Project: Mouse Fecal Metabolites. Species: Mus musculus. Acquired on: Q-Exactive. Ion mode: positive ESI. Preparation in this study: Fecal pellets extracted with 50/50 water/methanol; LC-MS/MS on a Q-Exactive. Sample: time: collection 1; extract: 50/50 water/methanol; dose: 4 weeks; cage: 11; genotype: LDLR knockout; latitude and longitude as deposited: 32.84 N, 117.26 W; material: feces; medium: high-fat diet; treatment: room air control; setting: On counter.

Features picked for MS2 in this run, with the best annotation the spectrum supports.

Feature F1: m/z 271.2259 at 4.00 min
55.0547[0.42] C4H7+, 57.0703[0.23] C4H9+, 67.0545[0.36] C5H7+, 69.0701[1.00] C5H9+, 81.0699[0.82] C6H9+ loss of C10H22O3, 83.0856[0.84] C6H11+ loss of C10H20O3, 93.0698[0.33] C7H9+ loss of C9H22O3, 95.0854[0.91] C7H11+ loss of C9H20O3, 97.1011[0.99] C7H13+ loss of C9H18O3, 105.0698[0.19] C8H9+ loss of C8H22O3, 107.0855[0.33] C8H11+ loss of C8H20O3, 109.1012[0.51] C8H13+ loss of C8H18O3, 111.1168[0.37] C8H15+ loss of C8H16O3, 119.0856[0.29] C9H11+ loss of C7H20O3, 121.1012[0.63] C9H13+ loss of C7H18O3, 123.1168[0.25] C9H15+ loss of C7H16O3, 133.1012[0.42] C10H13+ loss of C6H18O3, 135.1169[0.64] C10H15+ loss of C6H16O3, 147.1168[0.37] C11H15+ loss of C5H16O3, 161.1323[0.33], 217.1949[0.59] C16H25+ loss of 3 H2O, 235.2052[0.42] C16H27O+ loss of 2 H2O
-> Level 3: related to the [M+H]+ ion of 16-hydroxypalmitic acid, O=C(O)CCCCCCCCCCCCCCCO, with -H2 (-2.0157 Da). Formula C16H30O3, [M+H]+. Suggests two fewer hydrogens (one more ring or double bond). The link is tentative.

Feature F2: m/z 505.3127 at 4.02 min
81.0699[0.46] C6H9+, 93.0698[0.48] C7H9+, 95.0854[0.73] C7H11+, 107.0854[0.74] C8H11+, 109.1011[0.50] C8H13+, 119.0856[0.72] C9H11+, 121.1011[0.65] C9H13+, 133.1011[0.72] C10H13+, 145.1012[0.68] C11H13+, 147.1169[0.66] C11H15+, 149.1326[0.43] C11H17+, 157.1008[0.43] C12H13+, 159.1167[0.74] C12H15+, 161.1323[0.63] C12H17+, 171.1167[0.50] C13H15+, 173.1324[1.00] C13H17+, 175.1479[0.66] C13H19+, 177.1276[0.43] C12H17O+, 185.1325[0.49] C14H17+, 187.1481[0.66] C14H19+, 191.1431[0.56] C13H19O+, 469.2939[0.47] C29H41O5+ loss of 2 H2O
-> Ion C29H45O7+, likely [M+H]+ of C29H44O7; structure open. Estimated probability 0.86.

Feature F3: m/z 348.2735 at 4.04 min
67.0545[0.28] C5H7+, 69.0701[0.36] C5H9+, 81.0699[0.61] C6H9+, 93.0698[0.30] C7H9+, 95.0855[0.43] C7H11+, 107.0854[0.34] C8H11+, 109.1012[0.36] C8H13+, 119.0856[0.25] C9H11+, 121.1012[0.52] C9H13+, 135.1169[0.43] C10H15+, 149.1324[0.25] C11H17+ loss of C7H21NO5, 161.1322[0.28] C12H17+ loss of C6H21NO5, 193.1228[0.22], 219.1742[0.23] C15H23O+ loss of C3H15NO4, 255.2103[0.27], 269.1893[0.36], 277.2152[0.80] C18H29O2+ loss of H9NO3, 285.1839[0.33], 295.2257[1.00] C18H31O3+ loss of 2 H2O + NH3, 303.1949[0.26], 315.1946[0.28], 329.2464[0.23]
-> Ion C18H38NO5+, likely [M+NH4]+ of C18H34O5; structure open. Estimated probability 1.00.
Structure candidates for C18H34O5 [M+NH4]+, most likely first: 9-hydroxy-9-(4-hydroxy-5-pentyloxolan-2-yl)nonanoic acid, CCCCCC1OC(C(O)CCCCCCCC(=O)O)CC1O, p=0.08 | none of these, p=0.92

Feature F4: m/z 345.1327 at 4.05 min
81.0699[0.09] C6H9+, 93.0697[0.05] C7H9+, 95.0854[0.06] C7H11+, 107.0855[0.05] C8H11+, 109.1010[0.06] C8H13+, 119.0857[0.04] C9H11+, 121.1012[0.06] C9H13+, 147.1167[0.04], 161.1324[0.05] C12H17+ loss of C7H4O6, 193.1224[0.05] C12H17O2+ loss of C7H4O4, 211.0753[0.47] C14H11O2+ loss of C5H10O4, 212.0787[0.08], 253.0854[1.00] C16H13O3+ loss of C3H8O3, 254.0887[0.19], 255.2100[0.08], 271.0957[0.10] C16H15O4+ loss of C3H6O2, 285.1112[0.58] C17H17O4+ loss of C2H4O2, 286.1146[0.13], 295.0949[0.08] C18H15O4+ loss of CH6O2, 327.1221[0.15] C19H19O5+ loss of H2O, 329.1768[0.04], 329.2466[0.08]
-> Ion C19H21O6+, likely [M+H]+ of C19H20O6; structure open. Estimated probability 0.93.

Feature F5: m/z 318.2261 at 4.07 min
67.0545[0.16] C5H7+, 81.0700[0.34] C6H9+, 93.0698[0.12] C7H9+, 95.0854[0.42] C7H11+, 107.0867[0.12] C8H11+, 109.1011[0.34] C8H13+, 119.0856[0.11] C9H11+ loss of C7H21NO5, 121.1013[0.19] C9H13+ loss of C7H19NO5, 123.1168[0.16] C9H15+ loss of C7H17NO5, 131.0856[0.10] C10H11+ loss of C6H21NO5, 133.1013[0.14] C10H13+ loss of C6H19NO5, 135.1170[0.17] C10H15+ loss of C6H17NO5, 139.0754[0.39] C8H11O2+ loss of C8H21NO3, 145.1011[0.11] C11H13+ loss of C5H19NO5, 153.0909[0.26] C9H13O2+ loss of C7H19NO3, 201.1638[0.40] C15H21+ loss of CH11NO5, 219.1742[0.31] C15H23O+ loss of CH9NO4, 237.1846[1.00] C15H25O2+ loss of CH7NO3, 238.1920[0.20], 247.1688[0.15] C16H23O2+ loss of H9NO3, 265.1788[0.44] C16H25O3+ loss of 2 H2O + NH3, 283.1890[0.22] C16H27O4+ loss of H2O + NH3
-> Ion C16H32NO5+, likely [M+NH4]+ of C16H28O5; structure open. Estimated probability 0.99.

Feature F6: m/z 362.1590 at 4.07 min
81.0700[0.04], 95.0852[0.03], 167.0703[0.04] C9H11O3+ loss of C10H13NO3, 211.0753[0.10] C14H11O2+ loss of C5H13NO4, 253.0854[1.00] C16H13O3+ loss of C3H11NO3, 254.0887[0.19], 271.0956[0.15] C16H15O4+ loss of C3H9NO2, 285.1112[0.19] C17H17O4+ loss of C2H7NO2, 286.1145[0.05], 295.0952[0.11] C18H15O4+ loss of CH9NO2, 313.1057[0.10] C18H17O5+ loss of CH7NO, 327.1219[0.22] C19H19O5+ loss of H2O + NH3, 328.1248[0.06]
-> Ion C19H24NO6+, likely [M+NH4]+ of C19H20O6; structure open. Estimated probability 0.95.
Structure candidates for C19H20O6 [M+NH4]+, most likely first: COC(=O)CCc1ccc(O)c(-c2cc(CCC(=O)O)ccc2O)c1 (in silico), p=0.07 | COC(=O)CCc1ccc(Oc2cc(CCC(=O)O)ccc2O)cc1 (in silico), p=0.03 | none of these, p=0.90

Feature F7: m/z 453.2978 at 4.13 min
81.0700[0.29] C6H9+, 93.0699[0.20] C7H9+, 95.0855[0.50] C7H11+, 105.0698[0.26] C8H9+, 107.0855[0.38] C8H11+, 109.1013[0.26] C8H13+, 119.0856[0.41] C9H11+, 121.1012[0.41] C9H13+, 131.0856[0.21] C10H11+, 133.1013[0.40] C10H13+, 145.1013[0.46] C11H13+, 147.1170[0.31] C11H15+, 159.1167[0.52] C12H15+, 161.1324[0.34] C12H17+, 173.1325[0.53] C13H17+, 175.1482[0.64] C13H19+, 185.1327[0.21], 187.1483[1.00] C14H19+, 191.1430[0.24], 199.1515[0.21], 201.1640[0.31], 453.2978[0.38] precursor
-> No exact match. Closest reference: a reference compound, CC1(C(=O)O)CCC2(C)CCC3(C)C(=C2C1)CC(=O)C1C2(C)CCC(=O)C(C)(C)C2CCC13C ([M+H]+ 469.3312), shifted by -16.0313 (-CH4). Ion C29H41O4+, neutral C29H40O4. The link is tentative.

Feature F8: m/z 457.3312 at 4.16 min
81.0700[0.46] C6H9+, 93.0698[0.33] C7H9+, 95.0854[0.73] C7H11+, 105.0699[0.42] C8H9+, 107.0855[0.59] C8H11+, 109.1012[0.52] C8H13+, 119.0856[0.62] C9H11+, 121.1012[0.56] C9H13+, 131.0858[0.30] C10H11+, 133.1013[0.64] C10H13+, 145.1013[0.48] C11H13+, 147.1169[0.46] C11H15+, 149.1324[0.30] C11H17+, 159.1167[0.55] C12H15+, 161.1323[0.73] C12H17+, 173.1325[0.67] C13H17+, 175.1483[0.49] C13H19+, 177.1639[0.33] C13H21+, 187.1482[0.49] C14H19+, 201.1640[0.38] C15H21+, 203.1795[0.34] C15H23+, 205.1588[1.00] C14H21O+
-> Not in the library, but it fragments like 3-Hydroxy-11-ursen-28,13-olide (CC1CCC23CCC4(C)C5(C)CCC6C(C)(C)C(O)CCC6(C)C5C=CC4(OC2=O)C3C1C) offset by +1.9793 = +O -CH2. Formula C29H44O4, [M+H]+. Treat the relationship as a lead only.

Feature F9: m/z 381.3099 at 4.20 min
69.0702[0.17] C5H9+, 72.0810[0.49] C4H10N+, 81.0700[0.07] C6H9+, 83.0856[0.06] C6H11+, 95.0856[0.05] C7H11+, 119.0856[0.05] C9H11+, 121.1013[0.05] C9H13+, 135.0807[0.05] C9H11O+, 151.0753[0.15] C9H11O2+, 163.0751[0.17] C10H11O2+, 165.0913[0.05] C10H13O2+, 175.1141[0.05], 229.1946[0.05], 247.2057[0.08] C17H27O+ loss of C5H14N2O2, 257.1898[0.06], 275.2000[0.15], 292.2263[0.25] C18H30NO2+ loss of C4H11NO, 293.2295[0.06], 346.2737[0.47] C22H36NO2+ loss of H2O + NH3, 347.2772[0.13], 363.3004[1.00] C22H39N2O2+ loss of H2O, 364.3041[0.30]
-> Ion C22H41N2O3+, likely [M+H]+ of C22H40N2O3; structure open. Estimated probability 0.94.

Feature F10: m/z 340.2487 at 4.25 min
69.0702[0.05] C5H9+, 81.0700[0.08] C6H9+, 93.0698[0.05] C7H9+, 95.0501[0.03], 95.0855[0.07] C7H11+, 107.0868[0.05] C8H11+, 109.0649[0.14] C7H9O+, 109.1013[0.07] C8H13+, 111.0805[0.06] C7H11O+, 119.0856[0.03], 121.1027[0.05], 123.1185[0.04], 133.1014[0.03], 137.1329[0.04], 149.1345[0.03], 215.1434[0.05], 276.2362[0.03], 322.2370[1.00] C19H32NO3+ loss of H2O, 323.2462[0.24], 340.2486[0.15] precursor
-> Ion C19H34NO4+, likely [M+H]+ of C19H33NO4; structure open. Estimated probability 0.90.

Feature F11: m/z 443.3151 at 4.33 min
81.0699[0.74] C6H9+, 93.0698[0.62] C7H9+, 95.0854[1.00] C7H11+, 105.0699[0.59] C8H9+, 107.0866[0.83] C8H11+, 109.1013[0.74] C8H13+, 119.0855[0.82] C9H11+, 121.1012[0.80] C9H13+, 131.0858[0.41] C10H11+, 133.1030[0.86], 135.1169[0.63] C10H15+, 145.1031[0.77], 147.1171[0.64] C11H15+, 149.1324[0.43] C11H17+, 159.1169[1.00] C12H15+, 161.1324[0.76] C12H17+, 163.1482[0.44] C12H19+, 173.1325[0.76] C13H17+, 175.1482[0.50] C13H19+, 177.1300[0.47], 187.1481[0.54] C14H19+, 201.1642[0.65] C15H21+
-> Composition C28H43O4+; not identified further. Estimated probability 1.00.

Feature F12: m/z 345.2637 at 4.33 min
67.0545[0.53] C5H7+, 69.0702[0.31] C5H9+, 71.0494[0.22] C4H7O+, 79.0543[0.25] C6H7+, 81.0700[0.76] C6H9+, 83.0856[0.25] C6H11+, 85.0648[0.25] C5H9O+, 93.0699[0.48] C7H9+, 95.0854[0.93] C7H11+, 97.1011[0.25] C7H13+, 107.0855[0.54] C8H11+, 109.1012[0.54] C8H13+, 119.0857[0.29] C9H11+, 121.1012[1.00] C9H13+, 125.0964[0.23] C8H13O+, 133.1030[0.29], 135.1170[0.72] C10H15+, 139.1120[0.29] C9H15O+, 147.1189[0.35], 149.1325[0.25] C11H17+ loss of C8H20O5, 259.2050[0.29] C18H27O+ loss of CH10O4, 277.2153[0.60] C18H29O2+ loss of CH8O3
-> Ion C19H37O5+, likely [M+H]+ of C19H36O5; structure open. Estimated probability 0.99.

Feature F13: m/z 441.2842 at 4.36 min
81.0699[0.15] C6H9+, 93.0698[0.11] C7H9+, 95.0855[0.23] C7H11+, 105.0698[0.10] C8H9+, 107.0855[0.19] C8H11+, 109.1013[0.14] C8H13+, 119.0856[0.16] C9H11+, 121.1011[0.17] C9H13+, 133.1012[0.14] C10H13+, 135.1172[0.11] C10H15+, 145.1012[0.12] C11H13+, 147.1168[0.10] C11H15+, 149.0962[0.09] C10H13O+, 149.1325[0.11] C11H17+, 159.1168[0.14] C12H15+, 161.1324[0.13] C12H17+, 163.1481[0.29] C12H19+, 173.1326[0.15] C13H17+, 175.1482[0.17] C13H19+, 177.0547[0.22] C10H9O3+, 187.1482[0.11] C14H19+, 441.2820[1.00] precursor
-> Composition C24H41O7+; not identified further. Another ion of the same compound would help confirm this. Estimated probability 0.92.

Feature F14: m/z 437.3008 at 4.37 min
81.0699[0.41] C6H9+, 95.0854[0.70] C7H11+, 105.0699[0.30] C8H9+, 107.0855[0.49] C8H11+, 109.1012[0.36] C8H13+, 119.0856[0.57] C9H11+, 121.1012[0.40] C9H13+, 133.1012[0.42] C10H13+, 135.1170[0.30] C10H15+, 145.1012[0.86] C11H13+, 147.1169[0.38] C11H15+, 149.1325[0.44] C11H17+, 159.1167[1.00] C12H15+, 161.1323[0.49] C12H17+, 173.1348[0.83], 175.1481[0.73] C13H19+, 185.1324[0.37] C14H17+, 187.1481[0.90] C14H19+, 189.1640[0.38] C14H21+, 199.1484[0.41] C15H19+, 201.1638[0.54] C15H21+, 437.3021[0.58] precursor
-> Composition C29H41O3+; not identified further. Estimated probability 1.00.

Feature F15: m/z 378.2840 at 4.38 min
67.0545[0.16] C5H7+, 81.0700[0.27] C6H9+, 93.0698[0.13] C7H9+, 95.0854[0.31] C7H11+, 107.0856[0.16] C8H11+, 109.1012[0.25] C8H13+, 121.1011[0.23] C9H13+, 131.0856[0.13] C10H11+, 133.1013[0.18] C10H13+, 135.1169[0.12] C10H15+, 145.1012[0.12] C11H13+, 147.1169[0.15] C11H15+, 153.0912[0.12] C9H13O2+, 167.1067[0.15] C10H15O2+, 257.1892[0.22], 275.1997[0.88] C18H27O2+ loss of CH13NO4, 276.2032[0.21], 289.2153[0.15] C19H29O2+ loss of H11NO4, 293.2102[1.00] C18H29O3+ loss of CH11NO3, 294.2135[0.27], 307.2259[0.27] C19H31O3+ loss of H9NO3, 325.2369[0.44] C19H33O4+ loss of 2 H2O + NH3
-> Ion C19H40NO6+, likely [M+NH4]+ of C19H36O6; structure open. Estimated probability 0.99.

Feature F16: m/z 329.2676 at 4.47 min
67.0545[0.32], 69.0702[0.17], 81.0700[0.58] C6H9+, 83.0856[0.13] C6H11+, 93.0699[0.15] C7H9+, 95.0855[0.70] C7H11+, 97.1012[0.10] C7H13+, 107.0855[0.19] C8H11+, 109.1012[0.42] C8H13+, 121.1012[0.26] C9H13+, 123.1168[0.27] C9H15+, 133.1013[0.10] C10H13+ loss of C9H24O4, 135.1169[0.23] C10H15+ loss of C9H22O4, 137.1327[0.12] C10H17+ loss of C9H20O4, 147.1169[0.14] C11H15+ loss of C8H22O4, 149.1325[0.12] C11H17+ loss of C8H20O4, 161.1324[0.12] C12H17+ loss of C7H20O4, 243.2106[0.12] C18H27+ loss of CH10O4, 261.2207[0.30] C18H29O+ loss of CH8O3, 279.2311[1.00] C18H31O2+ loss of CH6O2, 280.2344[0.24], 297.2411[0.12]
-> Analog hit: 8-hydroxy-8-(3-octyloxiran-2-yl)octanoic acid | CCCCCCCCC1OC1C(O)CCCCCCC(=O)O | [M+H]+ | delta +14.0157 | +CH2. Likely C19H36O4, observed as [M+H]+. The scaffold is a hypothesis.

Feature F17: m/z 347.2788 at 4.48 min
67.0545[0.36] C5H7+, 69.0701[0.18] C5H9+, 81.0700[0.70] C6H9+, 83.0855[0.14] C6H11+, 91.0541[0.17] C7H7+, 93.0698[0.15] C7H9+, 95.0854[0.78] C7H11+, 97.1011[0.11] C7H13+, 107.0855[0.17] C8H11+, 109.1012[0.51] C8H13+, 119.0856[0.10] C9H11+, 121.1012[0.25] C9H13+, 123.1168[0.30] C9H15+, 133.1013[0.13] C10H13+, 135.1169[0.22] C10H15+, 137.1326[0.14] C10H17+, 147.1168[0.15] C11H15+, 161.1323[0.16] C12H17+ loss of C7H22O5, 243.2103[0.15] C18H27+ loss of CH12O5, 261.2206[0.35] C18H29O+ loss of CH10O4, 279.2310[1.00] C18H31O2+ loss of CH8O3, 280.2344[0.24]
-> Ion C19H39O5+, likely [M+H]+ of C19H38O5; structure open. Estimated probability 0.98.
Structure candidates for C19H38O5 [M+H]+, most likely first: methyl 9,10,18-trihydroxyoctadecanoate, COC(=O)CCCCCCCC(O)C(O)CCCCCCCCO, p=0.04 | 9,18-dihydroxy-10-methoxyoctadecanoic acid, COC(CCCCCCCCO)C(O)CCCCCCCC(=O)O, p=0.04 | 10,18-dihydroxy-9-methoxyoctadecanoic acid, COC(CCCCCCCC(=O)O)C(O)CCCCCCCCO, p=0.04 | none of these, p=0.88

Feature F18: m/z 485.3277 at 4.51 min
81.0700[0.43] C6H9+, 95.0855[1.00] C7H11+, 105.0699[0.34] C8H9+, 107.0855[0.68] C8H11+, 109.1012[0.66] C8H13+, 119.0856[0.69] C9H11+, 121.1013[0.64] C9H13+, 133.1013[0.50] C10H13+, 135.1169[0.40] C10H15+, 145.1013[0.64] C11H13+, 147.1169[0.55] C11H15+, 159.1168[0.77] C12H15+, 161.1324[0.74] C12H17+, 171.1167[0.34] C13H15+, 173.1325[0.85] C13H17+, 175.1482[0.65] C13H19+, 185.1327[0.39], 187.1482[0.92] C14H19+, 189.1639[0.40] C14H21+, 199.1484[0.36] C15H19+, 201.1640[0.66] C15H21+, 233.1534[0.53] C15H21O2+
-> Level 3: related to the [M+H-H2O]+ ion of Asiatic Acid, CC1CCC2(C(=O)O)CCC3(C)C(=CCC4C5(C)CC(O)C(O)C(C)(CO)C5CCC43C)C2C1C, with +O -H2 (+13.9793 Da). Ion formula C30H45O5+. Suggests CH2 oxidized to a carbonyl. The formula is firmer than the structure.

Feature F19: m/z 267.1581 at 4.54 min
57.0704[0.08] C4H9+, 81.0707[0.03], 95.0855[0.04], 107.0491[0.05] C7H7O+ loss of C8H16O3, 107.0857[0.04], 126.0387[0.03], 137.0600[0.06] C8H9O2+ loss of C7H14O2, 139.0408[0.04], 177.0932[0.03], 191.0705[0.07], 193.0864[0.06] C11H13O3+ loss of C4H10O, 195.1018[0.29] C11H15O3+ loss of C4H8O, 196.1085[0.03], 207.0746[0.03], 207.1017[1.00] C12H15O3+ loss of C3H8O, 208.1048[0.15], 221.1206[0.07], 249.1481[0.22] C15H21O3+ loss of H2O, 250.1526[0.05]
-> Ion C15H23O4+, likely [M+H]+ of C15H22O4; structure open. Estimated probability 0.95.

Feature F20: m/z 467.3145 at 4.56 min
81.0699[0.60] C6H9+, 93.0699[0.39] C7H9+, 95.0855[1.00] C7H11+, 105.0699[0.38] C8H9+, 107.0868[0.65] C8H11+, 109.0648[0.45] C7H9O+, 109.1013[0.73] C8H13+, 119.0857[0.67] C9H11+, 121.1013[0.66] C9H13+, 133.1013[0.61] C10H13+, 135.1169[0.36] C10H15+, 145.1013[0.73] C11H13+, 147.1169[0.59] C11H15+, 159.1168[0.85] C12H15+, 161.1324[0.53] C12H17+, 171.1168[0.41] C13H15+, 173.1326[0.70] C13H17+, 175.1483[0.52] C13H19+, 187.1482[0.71] C14H19+, 199.1514[0.39], 201.1639[0.56] C15H21+, 467.3170[0.55] precursor
-> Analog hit: enoxolone | CC1(C(=O)O)CCC2(C)CCC3(C)C(=CC(=O)C4C5(C)CCC(O)C(C)(C)C5CCC43C)C2C1 | [M+H-H2O]+ | delta +13.9793 | +O -H2. That gives C30H43O4+. Likely change: CH2 oxidized to a carbonyl. The scaffold is a hypothesis.

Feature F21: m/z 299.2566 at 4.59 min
55.0547[0.38], 57.0703[0.28] C4H9+, 67.0545[0.35] C5H7+, 69.0701[0.93] C5H9+, 81.0699[0.63] C6H9+, 83.0856[0.84] C6H11+, 93.0698[0.39] C7H9+, 95.0855[0.69] C7H11+, 97.1011[1.00] C7H13+, 107.0855[0.33] C8H11+ loss of C10H24O3, 109.1012[0.43] C8H13+ loss of C10H22O3, 111.1169[0.33] C8H15+ loss of C10H20O3, 119.0855[0.21] C9H11+ loss of C9H24O3, 121.1012[0.54] C9H13+ loss of C9H22O3, 133.1013[0.37] C10H13+ loss of C8H22O3, 135.1170[0.39] C10H15+ loss of C8H20O3, 147.1169[0.27] C11H15+ loss of C7H20O3, 149.1326[0.27] C11H17+ loss of C7H18O3, 161.1324[0.19] C12H17+ loss of C6H18O3, 245.2259[0.24] C18H29+ loss of 3 H2O, 249.1844[0.33], 263.2365[0.32] C18H31O+ loss of 2 H2O
-> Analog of FA 18:2; mass difference +18.0106, +H2O. Ion formula C18H35O3+. Reads as water added: a hydrated form, or a less dehydrated ion of the same compound. The link is tentative.

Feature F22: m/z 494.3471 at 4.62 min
60.0812[0.21] C3H10N+, 81.0700[0.04], 85.0284[1.00] C4H5O2+, 86.0318[0.05], 95.0855[0.05] C7H11+, 109.1012[0.04], 123.0441[0.58] C7H7O2+, 124.0474[0.04], 144.1021[0.05] C7H14NO2+, 149.0596[0.03], 155.0101[0.06], 163.0753[0.03], 305.2461[0.04], 333.2418[0.33] C21H33O3+ loss of C7H15NO3, 334.2456[0.09], 435.2733[0.06] C25H39O6+ loss of C3H9N, 494.3479[0.63] precursor
-> [M+H]+ of CAR 21:4;O2, C28H47NO6 (rule-based lipid annotation).

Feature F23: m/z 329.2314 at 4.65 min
67.0545[0.23] C5H7+, 69.0701[0.16] C5H9+, 81.0700[0.39] C6H9+, 83.0855[0.13] C6H11+, 93.0708[0.21] C7H9+, 95.0865[0.35] C7H11+, 97.1012[0.17] C7H13+, 107.0868[0.25] C8H11+, 109.1025[0.29] C8H13+, 119.0857[0.14] C9H11+, 121.1027[0.27], 123.1172[0.13] C9H15+, 125.0963[0.15] C8H13O+, 133.1031[0.21], 135.1172[0.15] C10H15+ loss of C8H18O5, 147.1170[0.13] C11H15+ loss of C7H18O5, 159.1167[0.13] C12H15+ loss of C6H18O5, 275.1998[0.49] C18H27O2+ loss of 3 H2O, 276.2047[0.16], 277.2153[0.20], 293.2104[1.00] C18H29O3+ loss of 2 H2O, 294.2135[0.28]
-> Composition C18H33O5+; not identified further. Estimated probability 1.00.

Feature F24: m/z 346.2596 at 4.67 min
67.0546[0.51] C5H7+, 69.0707[0.28] C5H9+, 81.0700[0.81] C6H9+, 91.0542[0.30] C7H7+, 93.0700[0.35] C7H9+, 95.0855[1.00] C7H11+, 107.0856[0.35] C8H11+, 109.1012[0.66] C8H13+, 113.0962[0.33] C7H13O+, 119.0856[0.25] C9H11+, 121.1015[0.39] C9H13+, 123.1169[0.30] C9H15+, 133.1015[0.37] C10H13+, 135.1169[0.28] C10H15+, 149.1325[0.35] C11H17+ loss of C7H19NO5, 173.1196[0.36], 173.1348[0.25], 275.1999[0.38] C18H27O2+ loss of H9NO3, 279.2311[0.75], 293.2153[0.90], 293.2515[0.29], 311.2209[0.40] C18H31O4+ loss of H2O + NH3
-> Composition C18H36NO5+; not identified further. Estimated probability 1.00.

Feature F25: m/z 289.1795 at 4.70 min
67.0547[0.07] C5H7+, 69.0701[0.07] C5H9+, 81.0699[0.16] C6H9+, 93.0697[0.09] C7H9+ loss of C11H16O3, 95.0854[0.15] C7H11+ loss of C11H14O3, 107.0855[0.08] C8H11+ loss of C10H14O3, 109.1012[0.16] C8H13+ loss of C10H12O3, 119.0861[0.07] C9H11+ loss of C9H14O3, 121.1010[0.07] C9H13+ loss of C9H12O3, 135.0807[0.12] C9H11O+ loss of C9H14O2, 151.0754[0.80] C9H11O2+ loss of C9H14O, 152.0790[0.11], 163.0752[0.31] C10H11O2+ loss of C8H14O, 177.0910[0.23] C11H13O2+ loss of C7H12O, 189.0911[0.11] C12H13O2+ loss of C6H12O, 191.1068[1.00] C12H15O2+ loss of C6H10O, 192.1104[0.14], 203.1064[0.15] C13H15O2+ loss of C5H10O, 205.1236[0.07] C13H17O2+ loss of C5H8O, 215.1073[0.11] C14H15O2+ loss of C4H10O, 271.1689[0.17] C18H23O2+ loss of H2O, 289.1838[0.14]
-> Composition C18H25O3+; not identified further. Estimated probability 0.99.
